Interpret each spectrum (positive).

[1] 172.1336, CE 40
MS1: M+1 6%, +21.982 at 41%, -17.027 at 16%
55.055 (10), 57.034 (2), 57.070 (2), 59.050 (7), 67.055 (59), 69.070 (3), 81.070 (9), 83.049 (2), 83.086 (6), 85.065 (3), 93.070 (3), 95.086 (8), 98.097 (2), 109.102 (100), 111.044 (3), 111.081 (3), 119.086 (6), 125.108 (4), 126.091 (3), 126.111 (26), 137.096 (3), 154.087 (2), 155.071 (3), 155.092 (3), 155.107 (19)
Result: The ion is C9H18NO2+. Estimated probability 1.00. tR 962 s.
Fragment ions: 55.055: C4H7+ (loss of C5H11NO2); 59.050: C3H7O+ (loss of C6H11NO); 67.055: C5H7+ (loss of C4H11NO2); 81.070: C6H9+ (loss of C3H9NO2); 83.086: C6H11+ (loss of C3H7NO2); 95.086: C7H11+ (loss of C2H7NO2); 109.102: C8H13+ (loss of CH5NO2); 119.086: C9H11+ (loss of 2 H2O + NH3); 155.107: C9H15O2+ (loss of NH3)

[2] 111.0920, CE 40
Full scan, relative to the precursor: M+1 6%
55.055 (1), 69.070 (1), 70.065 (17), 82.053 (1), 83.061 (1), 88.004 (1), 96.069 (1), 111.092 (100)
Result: The ion is C6H11N2+. Estimated probability 1.00. tR 964 s.
Fragment ions: 55.055: C4H7+ (loss of C2H4N2); 69.070: C5H9+ (loss of CH2N2); 70.065: C4H8N+ (loss of C2H3N); 83.061: C4H7N2+ (loss of C2H4); 111.092: C6H11N2+ precursor

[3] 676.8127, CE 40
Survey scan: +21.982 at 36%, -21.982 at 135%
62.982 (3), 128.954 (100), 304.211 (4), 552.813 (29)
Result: No confident match or formula. tR 968 s.

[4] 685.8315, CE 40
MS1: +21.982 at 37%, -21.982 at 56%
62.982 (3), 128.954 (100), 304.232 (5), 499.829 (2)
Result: Unknown. tR 972 s.

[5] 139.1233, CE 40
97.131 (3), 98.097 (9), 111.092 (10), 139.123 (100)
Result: The ion is C8H15N2+. Estimated probability 0.99. tR 968 s.
Fragment ions: 98.097: C6H12N+ (loss of C2H3N); 111.092: C6H11N2+ (loss of C2H4); 139.123: C8H15N2+ precursor

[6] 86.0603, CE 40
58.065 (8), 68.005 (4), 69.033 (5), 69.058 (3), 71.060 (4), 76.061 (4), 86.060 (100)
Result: Ion C4H8NO+, likely [M+H]+ of C4H7NO; structure open. Estimated probability 0.90. tR 960 s.
Chance of each structure for C4H7NO [M+H]+: 0.14 2-Pyrrolidinone, OC1=NCCC1; 0.86 not listed
Fragment ions: 58.065: C3H8N+ (loss of CO); 69.033: C4H5O+ (loss of NH3); 86.060: C4H8NO+ precursor

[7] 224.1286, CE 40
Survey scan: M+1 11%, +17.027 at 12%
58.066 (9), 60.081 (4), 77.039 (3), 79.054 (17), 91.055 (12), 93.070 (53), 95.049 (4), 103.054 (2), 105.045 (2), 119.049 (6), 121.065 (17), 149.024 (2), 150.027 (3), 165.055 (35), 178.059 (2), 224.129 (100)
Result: The ion is C12H18NO3+. Estimated probability 1.00. tR 962 s.
Chance of each structure for C12H18NO3 [M]+: 0.10 tyrosine betaine, C[N+](C)(C)C(Cc1ccc(O)cc1)C(=O)O; 0.05 C[N+](C)(C)CC(OC(=O)O)c1ccccc1 (in silico); 0.85 not listed
Fragment ions: 58.066: C3H8N+ (loss of C9H10O3); 60.081: C3H10N+ (loss of C9H8O3); 77.039: C6H5+ (loss of C6H13NO3); 79.054: C6H7+ (loss of C6H11NO3); 91.055: C7H7+ (loss of C5H11NO3); 93.070: C7H9+ (loss of C5H9NO3); 95.049: C6H7O+ (loss of C6H11NO2); 119.049: C8H7O+ (loss of C4H11NO2); 121.065: C8H9O+ (loss of C4H9NO2); 165.055: C9H9O3+ (loss of C3H9N); 224.129: C12H18NO3+ precursor

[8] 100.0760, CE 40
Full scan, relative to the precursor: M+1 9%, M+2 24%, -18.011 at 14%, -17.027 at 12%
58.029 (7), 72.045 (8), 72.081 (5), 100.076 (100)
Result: The ion is C5H10NO+. Estimated probability 0.99. tR 957 s.
Chance of each structure for C5H9NO [M+H]+: 0.40 1-propylaziridin-2-one, CCCN1CC1=O; 0.16 3-methyl-6-oxa-2-azabicyclo[3.1.0]hexane, CC1CC2OC2N1; 0.05 2-methylazetidine-1-carbaldehyde, CC1CCN1C=O; 0.39 not listed
Fragment ions: 58.029: C2H4NO+ (loss of C3H6); 72.045: C3H6NO+ (loss of C2H4); 72.081: C4H10N+ (loss of CO); 100.076: C5H10NO+ precursor

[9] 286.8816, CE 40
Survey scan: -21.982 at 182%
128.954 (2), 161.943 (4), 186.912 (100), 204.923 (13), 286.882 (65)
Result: No annotation. tR 964 s.

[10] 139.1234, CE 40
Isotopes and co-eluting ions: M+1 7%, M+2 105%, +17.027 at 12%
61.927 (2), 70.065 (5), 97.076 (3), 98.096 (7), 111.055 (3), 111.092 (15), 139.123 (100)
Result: The ion is C8H15N2+. Estimated probability 1.00. tR 957 s.
Fragment ions: 70.065: C4H8N+ (loss of C4H7N); 97.076: C5H9N2+ (loss of C3H6); 98.096: C6H12N+ (loss of C2H3N); 111.092: C6H11N2+ (loss of C2H4); 139.123: C8H15N2+ precursor

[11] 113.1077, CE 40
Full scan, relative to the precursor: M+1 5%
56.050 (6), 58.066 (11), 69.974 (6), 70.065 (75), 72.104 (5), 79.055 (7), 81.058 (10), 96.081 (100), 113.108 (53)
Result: The ion is C6H13N2+. Estimated probability 1.00. tR 963 s.
Fragment ions: 56.050: C3H6N+ (loss of C3H7N); 58.066: C3H8N+ (loss of C3H5N); 70.065: C4H8N+ (loss of C2H5N); 96.081: C6H10N+ (loss of NH3); 113.108: C6H13N2+ precursor

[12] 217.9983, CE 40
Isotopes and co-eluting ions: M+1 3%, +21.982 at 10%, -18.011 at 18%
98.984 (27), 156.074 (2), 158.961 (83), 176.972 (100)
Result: Best ion formula, uncertain: C3H10NO6P2+. Class: Organic phosphonic acids and derivatives. Estimated probability 0.68. tR 959 s.
Fragment ions: 158.961: CH5O5P2+ (loss of C2H5NO); 176.972: CH7O6P2+ (loss of C2H3N)

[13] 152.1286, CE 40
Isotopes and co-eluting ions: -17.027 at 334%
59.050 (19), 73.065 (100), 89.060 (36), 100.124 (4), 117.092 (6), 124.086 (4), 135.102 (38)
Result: Ion C6H18NO3+, likely [M+NH4]+ of C6H14O3; structure open. Class: Organooxygen compounds. Estimated probability 0.97. tR 964 s.
Chance of each structure for C6H14O3 [M+NH4]+: 0.60 2-(2-Ethoxyethoxy)ethanol, CCOCCOCCO; 0.40 not listed
Fragment ions: 59.050: C3H7O+ (loss of C3H11NO2); 73.065: C4H9O+ (loss of C2H9NO2); 89.060: C4H9O2+ (loss of C2H9NO); 117.092: C6H13O2+ (loss of H2O + NH3); 135.102: C6H15O3+ (loss of NH3)

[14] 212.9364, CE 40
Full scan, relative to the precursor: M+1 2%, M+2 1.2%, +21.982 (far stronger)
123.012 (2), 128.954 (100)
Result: Not annotated. tR 970 s.

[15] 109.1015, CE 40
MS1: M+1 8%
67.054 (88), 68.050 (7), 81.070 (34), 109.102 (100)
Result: The ion is C8H13+. Estimated probability 0.98. tR 956 s.
Fragment ions: 67.054: C5H7+ (loss of C3H6); 81.070: C6H9+ (loss of C2H4); 109.102: C8H13+ precursor

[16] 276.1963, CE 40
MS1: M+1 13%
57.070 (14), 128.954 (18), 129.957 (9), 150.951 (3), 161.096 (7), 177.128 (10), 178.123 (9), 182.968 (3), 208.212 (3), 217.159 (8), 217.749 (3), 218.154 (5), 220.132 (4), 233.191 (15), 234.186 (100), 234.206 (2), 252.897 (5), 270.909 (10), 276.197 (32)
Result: The ion is C17H26NO2+. Estimated probability 0.93. tR 957 s.
Chance of each structure for C17H25NO2 [M+H]+: 0.10 CC(C)(C)c1cc(C2CC(=O)N2)cc(C(C)(C)C)c1O (in silico); 0.03 3-(3,5-ditert-butyl-2-hydroxyphenyl)prop-2-enamide, CC(C)(C)c1cc(C=CC(N)=O)c(O)c(C(C)(C)C)c1; 0.87 not listed
Fragment ions: 57.070: C4H9+; 161.096: C11H13O+ (loss of C6H13NO); 177.128: C12H17O+ (loss of C5H9NO); 178.123: C11H16NO+ (loss of C6H10O); 217.159: C15H21O+ (loss of C2H5NO); 218.154: C14H20NO+ (loss of C3H6O); 233.191: C16H25O+ (loss of HNCO); 234.186: C15H24NO+ (loss of C2H2O); 276.197: C17H26NO2+ precursor

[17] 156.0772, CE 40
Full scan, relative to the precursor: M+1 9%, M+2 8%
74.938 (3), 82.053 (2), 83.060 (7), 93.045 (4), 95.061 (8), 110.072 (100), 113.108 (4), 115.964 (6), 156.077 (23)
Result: [M+H]+, C6H9N3O2, NC(Cc1cnc[nH]1)C(=O)O, histidine [level 2]. (Organic acids and derivatives > Carboxylic acids and derivatives). tR 955 s.
Fragment ions: 83.060: C4H7N2+ (*Cc1cnc[nH]1); 93.045: C5H5N2+ (loss of CH5NO2); 95.061: C5H7N2+ (loss of CH3NO2); 110.072: C5H8N3+ histidine immonium; 156.077: C6H10N3O2+ precursor

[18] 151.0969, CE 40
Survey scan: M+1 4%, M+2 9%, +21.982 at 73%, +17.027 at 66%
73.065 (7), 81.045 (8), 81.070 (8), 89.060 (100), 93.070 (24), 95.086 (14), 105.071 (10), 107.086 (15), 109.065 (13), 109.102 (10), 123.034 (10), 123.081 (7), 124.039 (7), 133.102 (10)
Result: Ion C6H15O4+, likely [M+H]+ of C6H14O4; structure open. Class: Organooxygen compounds. Estimated probability 0.99. tR 956 s.
Chance of each structure for C6H14O4 [M+H]+: 0.51 Triethylene glycol, OCCOCCOCCO; 0.49 not listed
Fragment ions: 73.065: C4H9O+ (loss of C2H6O3); 89.060: C4H9O2+ (loss of C2H6O2)

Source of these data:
Instrument: Thermo Q Exactive HF-X Orbitrap
Method: positive ion data-dependent MS/MS
Run type: pooled QC
Sample: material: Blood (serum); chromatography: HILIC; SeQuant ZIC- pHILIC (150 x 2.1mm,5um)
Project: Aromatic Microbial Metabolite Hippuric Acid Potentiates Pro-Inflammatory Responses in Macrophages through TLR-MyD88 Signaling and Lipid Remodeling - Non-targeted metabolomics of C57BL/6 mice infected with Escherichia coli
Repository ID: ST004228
